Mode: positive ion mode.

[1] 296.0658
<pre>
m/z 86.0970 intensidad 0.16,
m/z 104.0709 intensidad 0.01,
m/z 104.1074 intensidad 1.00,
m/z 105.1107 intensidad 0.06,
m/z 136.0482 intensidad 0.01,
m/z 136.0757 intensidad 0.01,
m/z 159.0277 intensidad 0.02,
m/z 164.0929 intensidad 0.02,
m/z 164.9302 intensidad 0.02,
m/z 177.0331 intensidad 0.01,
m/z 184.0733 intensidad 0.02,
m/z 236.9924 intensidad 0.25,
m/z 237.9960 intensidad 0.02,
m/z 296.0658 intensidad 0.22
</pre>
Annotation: [M+K]+ of C8H20NO6P: Glycero-3-phosphocholine, C[N+](C)(C)CCOP(=O)([O-])OCC(O)CO. Likely class: Glycerophospholipids. Estimated probability 0.95. RT = 15 s.
Assigned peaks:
86.0970: C5H12N+
104.1074: C5H14NO+ choline
236.9924: C5H11KO6P+ (piece *CCOP(=O)([O-])OCC(O)CO)
296.0658: precursor
Structure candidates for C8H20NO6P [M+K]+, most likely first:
0.95 Glycero-3-phosphocholine, C[N+](C)(C)CCOP(=O)([O-])OCC(O)CO
0.05 not listed

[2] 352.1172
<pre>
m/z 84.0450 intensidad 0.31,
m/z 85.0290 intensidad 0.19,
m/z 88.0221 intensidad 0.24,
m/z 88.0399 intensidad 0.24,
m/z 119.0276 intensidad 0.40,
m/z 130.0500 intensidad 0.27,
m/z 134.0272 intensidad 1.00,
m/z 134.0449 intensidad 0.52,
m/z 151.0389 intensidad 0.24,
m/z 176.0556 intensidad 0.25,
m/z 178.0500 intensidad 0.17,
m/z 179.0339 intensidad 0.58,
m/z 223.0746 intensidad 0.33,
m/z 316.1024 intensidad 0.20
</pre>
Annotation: C12H22N3O7S+; most likely C12H21N3O7S as [M+H]+. No structure assigned. Likely class: Carboxylic acids and derivatives. Estimated probability 0.91. RT = 19 s.
Assigned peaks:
84.0450: C4H6NO+
85.0290: C4H5O2+
88.0221: C3H6NS+
88.0399: C3H6NO2+
119.0276: C3H7N2OS+
130.0500: C5H8NO3+
134.0272: C4H8NO2S+
134.0449: C4H8NO4+
151.0389: C8H7O3+
176.0556: C6H10NO5+
178.0500: C9H8NO3+
179.0339: C9H7O4+
223.0746: C7H15N2O4S+
Structure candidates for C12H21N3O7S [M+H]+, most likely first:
0.12 NC(CCC(=O)NC(CCSCC(N)C(=O)O)C(=O)O)C(=O)O (in silico)
0.88 not listed

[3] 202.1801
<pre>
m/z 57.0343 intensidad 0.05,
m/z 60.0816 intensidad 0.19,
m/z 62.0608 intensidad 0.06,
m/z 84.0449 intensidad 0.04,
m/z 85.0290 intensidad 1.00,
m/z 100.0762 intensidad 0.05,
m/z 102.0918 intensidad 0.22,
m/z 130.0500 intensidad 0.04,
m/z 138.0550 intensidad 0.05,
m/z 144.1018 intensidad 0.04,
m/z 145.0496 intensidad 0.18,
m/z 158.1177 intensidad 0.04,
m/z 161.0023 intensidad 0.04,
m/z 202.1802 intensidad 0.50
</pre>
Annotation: The ion is C11H24NO2+. Estimated probability 0.92. RT = 20 s.
Assigned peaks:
57.0343: C3H5O+
60.0816: C3H10N+
62.0608: C2H8NO+
85.0290: C4H5O2+
100.0762: C5H10NO+
102.0918: C5H12NO+
158.1177: C8H16NO2+ (C3H8 lost)
202.1802: precursor

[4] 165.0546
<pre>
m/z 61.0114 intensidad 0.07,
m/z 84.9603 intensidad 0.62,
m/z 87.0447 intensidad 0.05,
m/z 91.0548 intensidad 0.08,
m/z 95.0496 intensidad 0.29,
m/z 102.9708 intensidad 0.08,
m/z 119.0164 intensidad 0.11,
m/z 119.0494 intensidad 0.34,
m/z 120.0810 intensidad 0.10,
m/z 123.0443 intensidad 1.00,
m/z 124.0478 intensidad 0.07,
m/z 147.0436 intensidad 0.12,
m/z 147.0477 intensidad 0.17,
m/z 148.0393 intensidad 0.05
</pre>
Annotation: The ion is C9H9O3+. Estimated probability 1.00. RT = 22 s.
Assigned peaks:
91.0548: C7H7+ (C2H2O3 lost)
95.0496: C6H7O+ (C3H2O2 lost)
119.0494: C8H7O+ (CH2O2 lost)
123.0443: C7H7O2+ (C2H2O lost)
147.0436: C9H7O2+ (H2O lost)

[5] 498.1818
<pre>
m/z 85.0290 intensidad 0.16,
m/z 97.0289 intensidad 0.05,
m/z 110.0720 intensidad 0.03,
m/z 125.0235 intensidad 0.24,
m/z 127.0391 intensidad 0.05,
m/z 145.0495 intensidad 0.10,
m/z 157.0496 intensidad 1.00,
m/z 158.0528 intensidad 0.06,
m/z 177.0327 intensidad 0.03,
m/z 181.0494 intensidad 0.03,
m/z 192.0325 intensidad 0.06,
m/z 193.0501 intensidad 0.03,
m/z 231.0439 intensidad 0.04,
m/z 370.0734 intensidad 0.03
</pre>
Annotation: C19H32NO14+; most likely C19H28O14 as [M+NH4]+. No structure assigned. Estimated probability 0.97. RT = 26 s.
Assigned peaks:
85.0290: C4H5O2+
97.0289: C5H5O2+
125.0235: C6H5O3+
127.0391: C6H7O3+
145.0495: C6H9O4+
157.0496: C7H9O4+
Structure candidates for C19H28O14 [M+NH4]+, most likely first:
0.09 COc1cc(OC2OC(COC3OC(CO)C(O)C(O)C3O)C(O)C(O)C2O)cc(O)c1O (in silico)
0.04 COc1c(O)cc(OC2OC(COC3OC(CO)C(O)C(O)C3O)C(O)C(O)C2O)cc1O (in silico)
0.87 not listed

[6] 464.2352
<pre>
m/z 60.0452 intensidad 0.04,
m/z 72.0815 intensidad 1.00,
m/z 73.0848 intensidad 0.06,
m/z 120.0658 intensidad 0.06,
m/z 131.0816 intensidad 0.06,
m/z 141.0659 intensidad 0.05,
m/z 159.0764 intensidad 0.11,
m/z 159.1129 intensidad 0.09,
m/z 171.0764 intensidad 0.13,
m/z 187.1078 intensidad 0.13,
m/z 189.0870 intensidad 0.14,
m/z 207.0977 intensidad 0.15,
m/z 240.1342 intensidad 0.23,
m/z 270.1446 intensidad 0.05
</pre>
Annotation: C18H34N5O9+; most likely C18H33N5O9 as [M+H]+. No structure assigned. Likely class: Polypeptides. Estimated probability 0.97. RT = 27 s.
Assigned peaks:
60.0452: C2H6NO+
72.0815: C4H10N+
120.0658: C4H10NO3+
131.0816: C5H11N2O2+
141.0659: C6H9N2O2+
159.0764: C6H11N2O3+
159.1129: C7H15N2O2+
171.0764: C7H11N2O3+
187.1078: C8H15N2O3+
189.0870: C7H13N2O4+
207.0977: C7H15N2O5+
240.1342: C11H18N3O3+
270.1446: C12H20N3O4+
Structure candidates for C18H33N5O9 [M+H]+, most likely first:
0.12 CC(N)C(=O)NC(CO)C(=O)NC(C(=O)NC(CO)C(=O)NC(C(=O)O)C(C)O)C(C)C (in silico)
0.88 not listed

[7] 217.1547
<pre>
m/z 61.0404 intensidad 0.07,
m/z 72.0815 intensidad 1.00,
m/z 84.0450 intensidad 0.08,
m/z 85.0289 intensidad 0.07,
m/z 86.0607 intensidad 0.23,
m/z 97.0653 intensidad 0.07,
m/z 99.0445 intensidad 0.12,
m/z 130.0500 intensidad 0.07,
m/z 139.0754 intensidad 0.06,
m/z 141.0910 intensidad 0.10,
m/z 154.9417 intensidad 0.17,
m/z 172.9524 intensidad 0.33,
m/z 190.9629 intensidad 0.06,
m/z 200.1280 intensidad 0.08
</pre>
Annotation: C10H21N2O3+; most likely C10H20N2O3 as [M+H]+. No structure assigned. Likely class: Carboxylic acids and derivatives. Estimated probability 0.94. RT = 28 s.
Assigned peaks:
72.0815: C4H10N+
84.0450: C4H6NO+
85.0289: C4H5O2+
86.0607: C4H8NO+
97.0653: C6H9O+
99.0445: C5H7O2+
130.0500: C5H8NO3+ (C5H13N lost)
139.0754: C8H11O2+ (C2H10N2O lost)
141.0910: C8H13O2+ (C2H8N2O lost)
200.1280: C10H18NO3+ (NH3 lost)
Structure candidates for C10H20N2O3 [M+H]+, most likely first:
0.19 Valylvaline, CC(C)C(N)C(=O)NC(C(=O)O)C(C)C
0.81 not listed

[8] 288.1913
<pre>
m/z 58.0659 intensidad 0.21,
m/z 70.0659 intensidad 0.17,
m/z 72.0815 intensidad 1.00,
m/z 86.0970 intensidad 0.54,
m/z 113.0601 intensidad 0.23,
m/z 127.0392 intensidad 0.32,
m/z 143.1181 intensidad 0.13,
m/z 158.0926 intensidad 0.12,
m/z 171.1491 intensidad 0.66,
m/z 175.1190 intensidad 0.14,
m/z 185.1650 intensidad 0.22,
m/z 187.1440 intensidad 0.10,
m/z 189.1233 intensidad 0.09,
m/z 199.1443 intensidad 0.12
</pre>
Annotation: C13H26N3O4+; most likely C13H25N3O4 as [M+H]+. No structure assigned. Likely class: Polypeptides. Estimated probability 0.97. RT = 30 s.
Assigned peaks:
58.0659: C3H8N+
70.0659: C4H8N+
72.0815: C4H10N+
86.0970: C5H12N+
113.0601: C6H9O2+
127.0392: C6H7O3+
143.1181: C7H15N2O+
158.0926: C6H12N3O2+
171.1491: C9H19N2O+
185.1650: C10H21N2O+
187.1440: C9H19N2O2+
189.1233: C8H17N2O3+ (C5H9NO lost)
199.1443: C10H19N2O2+ (C3H7NO2 lost)

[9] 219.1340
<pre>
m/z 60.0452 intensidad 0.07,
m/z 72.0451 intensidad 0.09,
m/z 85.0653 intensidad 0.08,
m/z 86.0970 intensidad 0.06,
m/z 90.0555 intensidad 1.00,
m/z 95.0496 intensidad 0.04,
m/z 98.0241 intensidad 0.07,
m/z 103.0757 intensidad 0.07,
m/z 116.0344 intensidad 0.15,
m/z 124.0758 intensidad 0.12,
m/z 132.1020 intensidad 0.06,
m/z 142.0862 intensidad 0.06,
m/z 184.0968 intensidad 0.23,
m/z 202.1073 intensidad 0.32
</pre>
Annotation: C9H19N2O4+; most likely C9H18N2O4 as [M+H]+. No structure assigned. Likely class: Carboxylic acids and derivatives. Estimated probability 0.96. RT = 35 s.
Assigned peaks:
60.0452: C2H6NO+
72.0451: C3H6NO+
85.0653: C5H9O+
86.0970: C5H12N+
90.0555: C3H8NO2+
98.0241: C4H4NO2+
103.0757: C5H11O2+
116.0344: C4H6NO3+
124.0758: C7H10NO+ (C2H9NO3 lost)
132.1020: C6H14NO2+ (C3H5NO2 lost)
142.0862: C7H12NO2+ (C2H7NO2 lost)
184.0968: C9H14NO3+ (H2O + NH3 lost)
202.1073: C9H16NO4+ (NH3 lost)
Structure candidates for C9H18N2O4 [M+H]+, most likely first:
0.47 Pantothenamide, CC(C)(CO)C(O)C(=O)NCCC(N)=O
0.04 CC(C)(CN)C(O)C(=O)NCCC(=O)O
0.49 not listed

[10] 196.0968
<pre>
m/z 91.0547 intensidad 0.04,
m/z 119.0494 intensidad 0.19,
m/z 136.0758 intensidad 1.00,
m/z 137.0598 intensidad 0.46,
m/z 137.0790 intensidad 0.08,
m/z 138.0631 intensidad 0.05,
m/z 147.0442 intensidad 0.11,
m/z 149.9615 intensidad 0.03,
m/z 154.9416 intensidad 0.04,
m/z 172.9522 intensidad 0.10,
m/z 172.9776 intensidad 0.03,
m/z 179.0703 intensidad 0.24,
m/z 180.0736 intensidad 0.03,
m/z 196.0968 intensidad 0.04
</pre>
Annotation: C10H13NO3, [M+H]+: Tyrosine methyl ester or an isomer (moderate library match). COC(=O)C(N)Cc1ccc(O)cc1. Compound class: Organic acids and derivatives / Carboxylic acids and derivatives. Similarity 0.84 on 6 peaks. RT = 39 s.
Assigned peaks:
91.0547: C7H7+
119.0494: C8H7O+ (C2H7NO2 lost)
136.0758: C8H10NO+ (C2H4O2 lost)
137.0598: C8H9O2+ (C2H5NO lost)
147.0442: C9H7O2+ (CH7NO lost)
179.0703: C10H11O3+ (NH3 lost)
196.0968: precursor

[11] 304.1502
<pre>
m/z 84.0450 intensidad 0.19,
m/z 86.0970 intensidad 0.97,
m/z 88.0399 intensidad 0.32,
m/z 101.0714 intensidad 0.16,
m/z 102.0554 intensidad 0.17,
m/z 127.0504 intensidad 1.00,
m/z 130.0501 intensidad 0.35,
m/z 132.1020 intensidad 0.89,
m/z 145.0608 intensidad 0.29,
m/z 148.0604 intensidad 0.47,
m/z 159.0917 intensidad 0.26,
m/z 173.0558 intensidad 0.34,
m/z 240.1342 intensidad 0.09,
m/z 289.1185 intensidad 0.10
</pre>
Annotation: C12H22N3O6+; most likely C12H21N3O6 as [M+H]+. No structure assigned. Estimated probability 0.99. RT = 43 s.
Assigned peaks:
84.0450: C4H6NO+
86.0970: C5H12N+
88.0399: C3H6NO2+
101.0714: C4H9N2O+
102.0554: C4H8NO2+
127.0504: C5H7N2O2+
130.0501: C5H8NO3+
132.1020: C6H14NO2+
145.0608: C5H9N2O3+
148.0604: C5H10NO4+
159.0917: C10H11N2+
173.0558: C6H9N2O4+
240.1342: C11H18N3O3+ (CH2O2 + H2O lost)
Structure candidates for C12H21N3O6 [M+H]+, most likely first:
0.12 Gly-Asp-Ile, CCC(C)C(NC(=O)C(CC(=O)O)NC(=O)CN)C(=O)O
0.07 Gly-Asp-Leu, CC(C)CC(NC(=O)C(CC(=O)O)NC(=O)CN)C(=O)O
0.81 not listed

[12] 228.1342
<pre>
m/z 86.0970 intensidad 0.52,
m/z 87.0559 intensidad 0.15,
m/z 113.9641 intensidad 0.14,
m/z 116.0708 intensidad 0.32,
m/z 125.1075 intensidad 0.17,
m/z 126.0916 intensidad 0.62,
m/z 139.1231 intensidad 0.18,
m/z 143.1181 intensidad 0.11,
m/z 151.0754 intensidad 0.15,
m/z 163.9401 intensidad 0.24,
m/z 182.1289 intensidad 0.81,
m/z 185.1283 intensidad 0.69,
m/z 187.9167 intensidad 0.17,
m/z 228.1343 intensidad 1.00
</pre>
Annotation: C10H18N3O3+; most likely C10H17N3O3 as [M+H]+. No structure assigned. Likely class: Carboxylic acids and derivatives. Estimated probability 0.94. RT = 45 s.
Assigned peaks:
86.0970: C5H12N+
87.0559: C3H7N2O+
116.0708: C5H10NO2+
125.1075: C7H13N2+
126.0916: C7H12NO+
139.1231: C8H15N2+ (C2H3NO3 lost)
143.1181: C7H15N2O+ (C3H3NO2 lost)
151.0754: C9H11O2+ (CH7N3O lost)
182.1289: C9H16N3O+ (CH2O2 lost)
185.1283: C9H17N2O2+ (HNCO lost)
228.1343: precursor

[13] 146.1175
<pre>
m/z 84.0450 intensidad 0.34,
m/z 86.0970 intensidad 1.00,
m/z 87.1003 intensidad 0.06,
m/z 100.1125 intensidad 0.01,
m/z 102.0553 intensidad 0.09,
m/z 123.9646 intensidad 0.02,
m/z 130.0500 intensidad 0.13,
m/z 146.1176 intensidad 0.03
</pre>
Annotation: The ion is C7H16NO2+. Likely class: Carboxylic acids and derivatives. Estimated probability 1.00. RT = 50 s.
Assigned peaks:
84.0450: C4H6NO+ (C3H10O lost)
86.0970: C5H12N+ (C2H4O2 lost)
102.0553: C4H8NO2+ (C3H8 lost)
146.1176: precursor

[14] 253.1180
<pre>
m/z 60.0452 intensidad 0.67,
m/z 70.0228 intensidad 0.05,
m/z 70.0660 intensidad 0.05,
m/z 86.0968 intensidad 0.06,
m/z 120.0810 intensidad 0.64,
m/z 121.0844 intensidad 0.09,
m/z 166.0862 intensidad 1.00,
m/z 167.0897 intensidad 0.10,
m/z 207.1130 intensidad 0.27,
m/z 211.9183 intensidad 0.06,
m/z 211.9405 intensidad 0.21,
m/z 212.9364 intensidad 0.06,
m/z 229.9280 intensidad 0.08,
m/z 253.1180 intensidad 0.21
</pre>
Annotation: [M+H]+ of C12H16N2O4: Ser-phe, NC(CO)C(=O)NC(Cc1ccccc1)C(=O)O, or an isomer much like it. Likely class: Carboxylic acids and derivatives. Estimated probability 0.91. RT = 53 s.
Assigned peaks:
60.0452: C2H6NO+
70.0660: C4H8N+
86.0968: C5H12N+
120.0810: C8H10N+
166.0862: C9H12NO2+ (C3H5NO2 lost)
207.1130: C11H15N2O2+ (CH2O2 lost)
253.1180: precursor
Structure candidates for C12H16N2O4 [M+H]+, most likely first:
0.91 Ser-phe, NC(CO)C(=O)NC(Cc1ccccc1)C(=O)O
0.09 not listed

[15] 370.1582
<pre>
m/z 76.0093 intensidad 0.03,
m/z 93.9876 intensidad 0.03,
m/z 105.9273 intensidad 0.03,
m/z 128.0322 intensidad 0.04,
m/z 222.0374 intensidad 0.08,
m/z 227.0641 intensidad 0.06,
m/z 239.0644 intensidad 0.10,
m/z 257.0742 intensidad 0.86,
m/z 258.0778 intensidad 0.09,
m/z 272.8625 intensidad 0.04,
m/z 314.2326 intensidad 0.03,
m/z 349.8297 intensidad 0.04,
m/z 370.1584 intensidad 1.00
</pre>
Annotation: C14H25N3NaO7+; most likely C14H25N3O7 as [M+Na]+. No structure assigned. Estimated probability 0.95. RT = 56 s.
Assigned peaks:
128.0322: C3H7NNaO3+
222.0374: C8H9NNaO5+
227.0641: C7H12N2NaO5+
239.0644: C8H12N2NaO5+
257.0742: C8H14N2NaO6+
370.1584: precursor

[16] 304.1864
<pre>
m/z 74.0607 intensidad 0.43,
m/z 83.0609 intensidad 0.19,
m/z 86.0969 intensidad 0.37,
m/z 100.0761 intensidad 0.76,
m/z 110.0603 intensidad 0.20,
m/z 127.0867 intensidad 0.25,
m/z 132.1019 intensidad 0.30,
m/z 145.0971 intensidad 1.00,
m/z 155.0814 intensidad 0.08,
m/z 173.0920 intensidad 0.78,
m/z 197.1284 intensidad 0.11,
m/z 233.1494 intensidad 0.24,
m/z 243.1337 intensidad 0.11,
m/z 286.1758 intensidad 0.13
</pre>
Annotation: C13H26N3O5+; most likely C13H25N3O5 as [M+H]+. No structure assigned. Likely class: Polypeptides. Estimated probability 0.99. RT = 63 s.
Assigned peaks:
74.0607: C3H8NO+
83.0609: C4H7N2+
86.0969: C5H12N+
100.0761: C5H10NO+
110.0603: C6H8NO+
127.0867: C6H11N2O+
132.1019: C6H14NO2+
145.0971: C6H13N2O2+
155.0814: C7H11N2O2+
173.0920: C7H13N2O3+
197.1284: C10H17N2O2+
233.1494: C10H21N2O4+ (C3H5NO lost)
243.1337: C11H19N2O4+ (C2H7NO lost)
Structure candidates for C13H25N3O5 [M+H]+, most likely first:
0.11 Ala-Thr-Leu, CC(C)CC(NC(=O)C(NC(=O)C(C)N)C(C)O)C(=O)O
0.06 Thr-Ala-Leu, CC(C)CC(NC(=O)C(C)NC(=O)C(N)C(C)O)C(=O)O
0.04 Ala-Thr-Ile, CCC(C)C(NC(=O)C(NC(=O)C(C)N)C(C)O)C(=O)O
0.79 not listed

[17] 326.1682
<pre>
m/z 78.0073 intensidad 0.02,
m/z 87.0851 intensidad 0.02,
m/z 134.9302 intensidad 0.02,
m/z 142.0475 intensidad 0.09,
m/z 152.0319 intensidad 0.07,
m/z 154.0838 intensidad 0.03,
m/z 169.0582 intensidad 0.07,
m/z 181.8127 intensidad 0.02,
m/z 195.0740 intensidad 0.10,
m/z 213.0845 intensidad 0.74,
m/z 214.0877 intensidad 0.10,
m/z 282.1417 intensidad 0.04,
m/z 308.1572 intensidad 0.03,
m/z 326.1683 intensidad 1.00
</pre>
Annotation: C13H25N3NaO5+; most likely C13H25N3O5 as [M+Na]+. No structure assigned. Estimated probability 0.96. RT = 63 s.
Assigned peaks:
142.0475: C4H9NNaO3+
152.0319: C5H7NNaO3+
154.0838: C6H13NNaO2+
169.0582: C5H10N2NaO3+
195.0740: C7H12N2NaO3+
213.0845: C7H14N2NaO4+
326.1683: precursor

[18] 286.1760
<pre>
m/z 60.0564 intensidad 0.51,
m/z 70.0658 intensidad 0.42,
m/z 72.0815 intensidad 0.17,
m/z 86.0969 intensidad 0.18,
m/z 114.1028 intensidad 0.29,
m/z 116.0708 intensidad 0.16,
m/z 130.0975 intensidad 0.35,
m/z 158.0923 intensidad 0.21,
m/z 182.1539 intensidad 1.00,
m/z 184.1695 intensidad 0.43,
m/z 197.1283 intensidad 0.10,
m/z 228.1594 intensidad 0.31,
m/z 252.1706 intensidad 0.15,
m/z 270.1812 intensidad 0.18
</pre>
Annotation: The ion is C13H24N3O4+. This ion alone may not settle the call. Estimated probability 0.97. RT = 64 s.
Assigned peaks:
70.0658: C4H8N+
72.0815: C4H10N+
86.0969: C5H12N+
114.1028: C5H12N3+
116.0708: C5H10NO2+
130.0975: C5H12N3O+
158.0923: C6H12N3O2+
182.1539: C11H20NO+
184.1695: C11H22NO+
197.1283: C10H17N2O2+ (C3H7NO2 lost)
228.1594: C12H22NO3+ (CH2N2O lost)

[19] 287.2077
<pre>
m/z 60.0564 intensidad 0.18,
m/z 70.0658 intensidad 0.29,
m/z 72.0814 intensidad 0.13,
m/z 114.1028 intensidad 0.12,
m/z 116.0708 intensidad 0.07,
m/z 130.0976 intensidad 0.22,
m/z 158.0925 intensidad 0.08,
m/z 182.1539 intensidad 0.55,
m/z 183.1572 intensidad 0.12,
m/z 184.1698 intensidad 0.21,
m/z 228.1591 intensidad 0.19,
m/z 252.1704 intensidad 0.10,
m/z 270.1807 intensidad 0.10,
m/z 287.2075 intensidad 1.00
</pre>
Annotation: C13H27N4O3+; most likely C13H26N4O3 as [M+H]+. No structure assigned. Likely class: Carboxylic acids and derivatives. Estimated probability 0.98. RT = 65 s.
Assigned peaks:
70.0658: C4H8N+
72.0814: C4H10N+
114.1028: C5H12N3+
116.0708: C5H10NO2+
130.0976: C5H12N3O+
158.0925: C6H12N3O2+
182.1539: C11H20NO+
184.1698: C11H22NO+
228.1591: C12H22NO3+ (CH5N3 lost)
252.1704: C13H22N3O2+ (H2O + NH3 lost)
287.2075: precursor

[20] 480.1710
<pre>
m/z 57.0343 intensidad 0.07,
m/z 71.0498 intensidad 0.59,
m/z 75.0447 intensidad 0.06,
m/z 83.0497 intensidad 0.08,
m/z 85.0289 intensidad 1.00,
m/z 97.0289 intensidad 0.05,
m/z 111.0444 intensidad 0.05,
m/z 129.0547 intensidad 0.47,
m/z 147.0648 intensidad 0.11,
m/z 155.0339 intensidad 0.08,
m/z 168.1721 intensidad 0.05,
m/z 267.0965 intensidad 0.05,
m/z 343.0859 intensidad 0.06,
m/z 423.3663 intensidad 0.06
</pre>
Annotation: C19H30NO13+; most likely C19H26O13 as [M+NH4]+. No structure assigned. Likely class: Organooxygen compounds. Estimated probability 0.98. RT = 67 s.
Assigned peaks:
57.0343: C3H5O+
71.0498: C4H7O+
75.0447: C3H7O2+
83.0497: C5H7O+
85.0289: C4H5O2+
97.0289: C5H5O2+
111.0444: C6H7O2+
129.0547: C6H9O3+
147.0648: C6H11O4+
155.0339: C7H7O4+

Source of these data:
Organism or sample type: Homo sapiens
MS platform: Q Exactive
Study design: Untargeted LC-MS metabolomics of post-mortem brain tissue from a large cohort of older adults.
This injection: material: brain tissue
Study: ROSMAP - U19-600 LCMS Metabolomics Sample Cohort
Tags: brain
